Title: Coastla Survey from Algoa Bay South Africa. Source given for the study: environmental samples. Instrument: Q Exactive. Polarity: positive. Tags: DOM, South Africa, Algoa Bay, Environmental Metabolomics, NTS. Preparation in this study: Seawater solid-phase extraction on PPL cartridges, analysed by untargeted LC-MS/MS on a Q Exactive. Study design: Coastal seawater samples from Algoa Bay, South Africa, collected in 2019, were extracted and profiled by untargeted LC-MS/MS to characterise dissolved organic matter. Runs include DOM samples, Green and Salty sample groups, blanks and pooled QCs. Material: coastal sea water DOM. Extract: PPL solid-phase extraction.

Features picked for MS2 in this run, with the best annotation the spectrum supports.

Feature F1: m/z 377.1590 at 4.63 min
253.1222 113 C17H17O2+ loss of C3H8O5
271.1330 162 C17H19O3+ loss of C3H6O4
295.1331 130 C19H19O3+ loss of CH6O4
299.1281 134 C18H19O4+ loss of C2H6O3
313.1440 231 C19H21O4+ loss of CH2O2 + H2O
317.1394 121 C18H21O5+ loss of C2H4O2
331.1559 123
341.1389 174 C20H21O5+ loss of 2 H2O
359.1503 303 C20H23O6+ loss of H2O
377.1598 999 C20H25O7+ (precursor)
ID: The ion is C20H25O7+. Confidence 1.00.

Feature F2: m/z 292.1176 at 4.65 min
189.0910 444 C12H13O2+ loss of C3H5NO3
191.0702 427 C11H11O3+ loss of C4H7NO2
201.0910 321 C13H13O2+ loss of C2H5NO3
203.1067 823 C13H15O2+ loss of C2H3NO3
229.0858 403 C14H13O3+ loss of CH5NO2
231.1016 999 C14H15O3+ loss of CH3NO2
249.1118 347 C14H17O4+ loss of HNCO
257.0807 444 C15H13O4+ loss of H2O + NH3
274.1081 389 C15H16NO4+ loss of H2O
292.1193 496 C15H18NO5+ (precursor)
ID: The ion is C15H18NO5+. Confidence 1.00.

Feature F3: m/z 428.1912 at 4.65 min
301.1440 255 C18H21O4+ loss of C2H9NO5
329.1389 460 C19H21O5+ loss of CH9NO4
347.1492 628 C19H23O6+ loss of CH7NO3
357.1330 346 C20H21O6+ loss of H9NO3
365.1181 294
365.1626 374
375.1438 999 C20H23O7+ loss of 2 H2O + NH3
393.1150 287
393.1553 996 C20H25O8+ loss of H2O + NH3
411.1721 388
ID: C20H30NO9+; most likely C20H26O9 as [M+NH4]+. No structure assigned. Confidence 0.93.

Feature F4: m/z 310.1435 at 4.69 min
208.1120 149 C15H14N+ loss of C4H6O3
222.1276 50 C16H16N+ loss of C3H4O3
250.1225 999 C17H16NO+ loss of C2H4O2
292.1329 245 C19H18NO2+ loss of H2O
310.1435 559 C19H20NO3+ (precursor)
ID: C19H20NO3+; most likely C19H19NO3 as [M+H]+. No structure assigned. Confidence 0.73.

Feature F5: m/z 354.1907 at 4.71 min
123.0806 195 C8H11O+
173.1323 186 C13H17+ loss of C5H11NO6
175.1481 191 C13H19+ loss of C5H9NO6
191.1430 163 C13H19O+ loss of C5H9NO5
201.1274 237 C14H17O+ loss of C4H11NO5
203.1429 176 C14H19O+ loss of C4H9NO5
219.1378 433 C14H19O2+ loss of C4H9NO4
221.1535 934 C14H21O2+ loss of C4H7NO4
337.1292 163
354.1928 999 C18H28NO6+ (precursor)
ID: The ion is C18H28NO6+. Confidence 0.99.

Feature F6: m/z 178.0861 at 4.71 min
133.0648 162 C9H9O+ loss of CH3NO
135.0804 55
136.0757 42 C8H10NO+ loss of C2H2O
161.0596 999 C10H9O2+ loss of NH3
178.0863 158 C10H12NO2+ (precursor)
ID: The ion is C10H12NO2+. Confidence 0.99.

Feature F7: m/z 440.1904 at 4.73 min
243.1379 266 C16H19O2+ loss of C5H11NO7
313.1426 234
341.1378 260
345.1703 294 C20H25O5+ loss of CH5NO4
359.1489 570 C20H23O6+ loss of CH7NO3
369.1306 301
377.1626 326
387.1418 749
405.1544 999 C21H25O8+ loss of H2O + NH3
423.1678 598
ID: C21H30NO9+; most likely C21H26O9 as [M+NH4]+. No structure assigned. Confidence 0.94.

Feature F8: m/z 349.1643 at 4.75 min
135.0806 283
215.1064 310 C14H15O2+ loss of C5H10O4
229.1220 307 C15H17O2+ loss of C4H8O4
243.1380 388 C16H19O2+ loss of C3H6O4
285.1484 450 C18H21O3+ loss of CH2O2 + H2O
303.1598 390 C18H23O4+ loss of CH2O2
313.1431 385 C19H21O4+ loss of 2 H2O
331.1181 385
331.1552 575 C19H23O5+ loss of H2O
349.1667 999 C19H25O6+ (precursor)
ID: The ion is C19H25O6+. Confidence 1.00.

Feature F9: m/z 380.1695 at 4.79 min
116.0709 428
219.1377 857 C14H19O2+ loss of C5H7NO5
221.1534 642 C14H21O2+ loss of C5H5NO5
299.1280 565 C18H19O4+ loss of CH7NO3
317.1385 497 C18H21O5+ loss of CH5NO2
327.1595 413
345.1336 999 C19H21O6+ loss of H2O + NH3
362.1606 576 C19H24NO6+ loss of H2O
363.1441 973 C19H23O7+ loss of NH3
380.1660 536
ID: The ion is C19H26NO7+. Confidence 0.96.

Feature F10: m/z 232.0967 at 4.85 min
85.0290 129 C4H5O2+ loss of C9H9NO
131.0493 153 C9H7O+ loss of C4H7NO2
141.0699 232 C11H9+ loss of C2H5NO3
143.0856 534 C11H11+ loss of C2H3NO3
169.0648 495 C12H9O+ loss of CH5NO2
172.0756 635 C11H10NO+ loss of C2H4O2
186.0911 125 C12H12NO+ loss of CH2O2
197.0597 999 C13H9O2+ loss of H2O + NH3
214.0862 995 C13H12NO2+ loss of H2O
232.0967 613 C13H14NO3+ (precursor)
ID: The ion is C13H14NO3+. Confidence 0.99.

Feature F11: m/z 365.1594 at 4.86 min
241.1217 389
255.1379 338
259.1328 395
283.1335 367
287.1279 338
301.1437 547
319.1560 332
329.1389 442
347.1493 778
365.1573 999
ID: Unassigned.

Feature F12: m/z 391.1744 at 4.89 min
149.0234 999 C8H5O3+
173.0961 113 C12H13O+
267.1379 143 C18H19O2+ loss of C3H8O5
309.1487 141 C20H21O3+ loss of CH6O4
327.1226 119 C19H19O5+ loss of C2H8O2
327.1601 158 C20H23O4+ loss of CH2O2 + H2O
355.1553 183 C21H23O5+ loss of 2 H2O
373.1272 196
373.1657 283 C21H25O6+ loss of H2O
391.1768 584 C21H27O7+ (precursor)
ID: The ion is C21H27O7+. Confidence 1.00.

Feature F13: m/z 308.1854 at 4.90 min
128.0708 103 C6H10NO2+ loss of C11H16O2
218.1532 27
244.1338 35 C15H18NO2+ loss of C2H8O2
248.1644 271 C15H22NO2+ loss of C2H4O2
262.1461 26
272.1646 42 C17H22NO2+ loss of 2 H2O
290.1406 48
290.1762 50 C17H24NO3+ loss of H2O
291.1228 26
308.1855 999 C17H26NO4+ (precursor)
ID: C17H26NO4+; most likely C17H25NO4 as [M+H]+. No structure assigned. Confidence 0.74.

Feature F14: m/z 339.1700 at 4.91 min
122.0965 71 C8H12N+
124.1122 160 C8H14N+
128.0706 177 C6H10NO2+
158.0600 999 C10H8NO+ loss of C10H15NO2
222.1275 132 C16H16N+ loss of C4H7NO3
262.1223 87 C18H16NO+ loss of C2H7NO2
264.1381 932 C18H18NO+ loss of C2H5NO2
295.1803 295 C19H23N2O+ loss of CO2
308.1279 189 C19H18NO3+ loss of CH5N
339.1712 187 C20H23N2O3+ (precursor)
ID: C20H23N2O3+; most likely C20H22N2O3 as [M+H]+. No structure assigned. Confidence 0.95.

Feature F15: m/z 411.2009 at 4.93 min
109.1014 202 C8H13+
121.1013 219 C9H13+
125.0598 385 C7H9O2+
137.0960 279 C9H13O+
165.0908 216 C10H13O2+
177.1273 350 C12H17O+
233.1535 203 C15H21O2+ loss of C6H10O6
249.1109 255
375.1814 220 C21H27O6+ loss of 2 H2O
411.2011 999 C21H31O8+ (precursor)
ID: Tentative composition C21H31O8+. Confidence 0.79.

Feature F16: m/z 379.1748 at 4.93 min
255.1373 279
273.1484 235 C17H21O3+ loss of C3H6O4
297.1484 374 C19H21O3+ loss of CH6O4
301.1438 245 C18H21O4+ loss of C2H6O3
315.1227 240 C18H19O5+ loss of C2H8O2
315.1591 337 C19H23O4+ loss of CH2O2 + H2O
343.1541 364 C20H23O5+ loss of 2 H2O
361.1267 357
361.1657 609 C20H25O6+ loss of H2O
379.1751 999 C20H27O7+ (precursor)
ID: C20H27O7+; most likely C20H26O7 as [M+H]+. No structure assigned. Confidence 0.95.

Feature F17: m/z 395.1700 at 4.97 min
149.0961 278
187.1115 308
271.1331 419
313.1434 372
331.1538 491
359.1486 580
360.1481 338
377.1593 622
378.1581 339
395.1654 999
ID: No annotation.

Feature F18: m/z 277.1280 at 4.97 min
87.0446 999 C4H7O2+ loss of C8H14O5
105.0550 200 C4H9O3+ loss of C8H12O4
155.0704 86 C8H11O3+ loss of C4H10O4
173.0813 55 C8H13O4+ loss of C4H8O3
ID: C12H21O7+; most likely C12H20O7 as [M+H]+. No structure assigned. Confidence 0.92.
Ranked candidates: 3R-[3R-(3R-Hydroxybutyryloxy)-butyryloxy)buteric acid, CC(O)CC(=O)OC(C)CC(=O)OC(C)CC(=O)O as [M+H]+ 0.43; CC(O)CC(=O)OCC(O)C(O)COC(=O)CC(C)O as [M+H-H2O]+ 0.04; not listed 0.53

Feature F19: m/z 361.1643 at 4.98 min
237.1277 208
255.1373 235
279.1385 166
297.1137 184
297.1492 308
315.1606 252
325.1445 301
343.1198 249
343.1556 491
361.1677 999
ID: No confident match or formula.

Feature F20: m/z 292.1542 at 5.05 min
123.1170 78 C9H15+ loss of C7H7NO4
124.0395 305 C6H6NO2+ loss of C10H16O2
138.0550 290 C7H8NO2+ loss of C9H14O2
152.0706 101 C8H10NO2+ loss of C8H12O2
246.1488 718 C15H20NO2+ loss of CH2O2
256.1330 77 C16H18NO2+ loss of 2 H2O
274.1437 264 C16H20NO3+ loss of H2O
292.1544 999 C16H22NO4+ (precursor)
ID: C16H22NO4+; most likely C16H21NO4 as [M+H]+. No structure assigned. Confidence 0.98.

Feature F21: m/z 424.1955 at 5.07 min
325.1440 377 C20H21O4+ loss of CH9NO4
343.1170 237
343.1551 477 C20H23O5+ loss of CH7NO3
361.1257 240
361.1669 388
371.1489 478 C21H23O6+ loss of 2 H2O + NH3
389.1205 343
389.1599 999 C21H25O7+ loss of H2O + NH3
407.1303 284
407.1758 659
ID: C21H30NO8+; most likely C21H26O8 as [M+NH4]+. No structure assigned. Confidence 0.94.

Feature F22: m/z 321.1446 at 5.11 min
187.1119 61 C13H15O+ loss of C3H6N2O4
215.1068 52 C14H15O2+ loss of C2H6N2O3
243.1125 188 C14H15N2O2+ loss of C2H6O3
257.1271 166 C12H19NO5+•
258.1124 284 C15H16NO3+ loss of CH5NO2
275.1263 59
285.1232 999 C16H17N2O3+ loss of 2 H2O
303.1312 209
303.1621 53
304.1178 85 C16H18NO5+ loss of NH3
ID: The ion is C16H21N2O5+. Confidence 0.98.

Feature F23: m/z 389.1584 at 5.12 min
135.0441 250 C8H7O2+
173.0959 105 C12H13O+
195.0646 132 C10H11O4+ loss of C11H14O3
255.1383 118 C17H19O2+ loss of C4H6O5
265.1225 105 C18H17O2+ loss of C3H8O5
283.1329 111 C18H19O3+ loss of C3H6O4
325.1440 137 C20H21O4+ loss of CH2O2 + H2O
343.1548 140 C20H23O5+ loss of CH2O2
371.1491 322 C21H23O6+ loss of H2O
389.1592 999 C21H25O7+ (precursor)
ID: Tentative composition C21H25O7+. Confidence 0.63. Co-elutes with F21, which gives this ion as a fragment: possibly formed in the source.

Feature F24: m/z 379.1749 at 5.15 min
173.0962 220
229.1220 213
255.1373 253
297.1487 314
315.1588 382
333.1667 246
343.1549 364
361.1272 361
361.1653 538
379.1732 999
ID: Unknown.

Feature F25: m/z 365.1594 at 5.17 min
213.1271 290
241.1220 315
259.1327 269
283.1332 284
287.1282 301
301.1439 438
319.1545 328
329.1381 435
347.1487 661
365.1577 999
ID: No confident match or formula.

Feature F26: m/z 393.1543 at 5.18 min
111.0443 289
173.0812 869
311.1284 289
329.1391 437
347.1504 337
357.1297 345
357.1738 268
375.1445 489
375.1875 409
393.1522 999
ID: No annotation.

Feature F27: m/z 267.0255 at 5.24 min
90.9676 999 C2H3S2+ loss of C9H8N2O2
119.0858 55 C9H11+ loss of C2N2O2S2
194.0270 218 C9H8NO2S+ loss of C2H3NS
209.1169 91
219.0223 365 C10H7N2O2S+ loss of CH4S
221.1162 52
231.1380 68
249.1099 55
249.1480 96
267.0256 208 C11H11N2O2S2+ (precursor)
ID: C11H11N2O2S2+; most likely C11H10N2O2S2 as [M+H]+. No structure assigned. Confidence 0.97.

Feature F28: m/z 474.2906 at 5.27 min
83.0133 324 C4H3O2+
87.0444 260 C4H7O2+
89.0603 572 C4H9O2+
103.0758 995 C5H11O2+
143.0703 999 C7H11O3+
161.0809 412 C7H13O4+
183.0655 401 C9H11O4+
191.1280 289 C9H19O4+
225.0759 701 C11H13O5+
249.1334 337 C11H21O6+
ID: C20H44NO11+; most likely C20H40O11 as [M+NH4]+. No structure assigned. Confidence 0.91.

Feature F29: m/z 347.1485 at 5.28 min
213.1265 219
241.1218 269 C16H17O2+ loss of C3H6O4
255.1378 242 C17H19O2+ loss of C2H4O4
283.1328 305 C18H19O3+ loss of CH2O2 + H2O
283.1694 185
287.1277 185 C17H19O4+ loss of C2H4O2
301.1443 336 C18H21O4+ loss of CH2O2
329.1390 576 C19H21O5+ loss of H2O
329.1769 282
347.1491 999 C19H23O6+ (precursor)
ID: The ion is C19H23O6+. Confidence 1.00.

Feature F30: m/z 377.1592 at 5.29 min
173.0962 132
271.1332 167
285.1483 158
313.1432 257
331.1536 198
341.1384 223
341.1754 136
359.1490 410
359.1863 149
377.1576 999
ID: Not annotated.
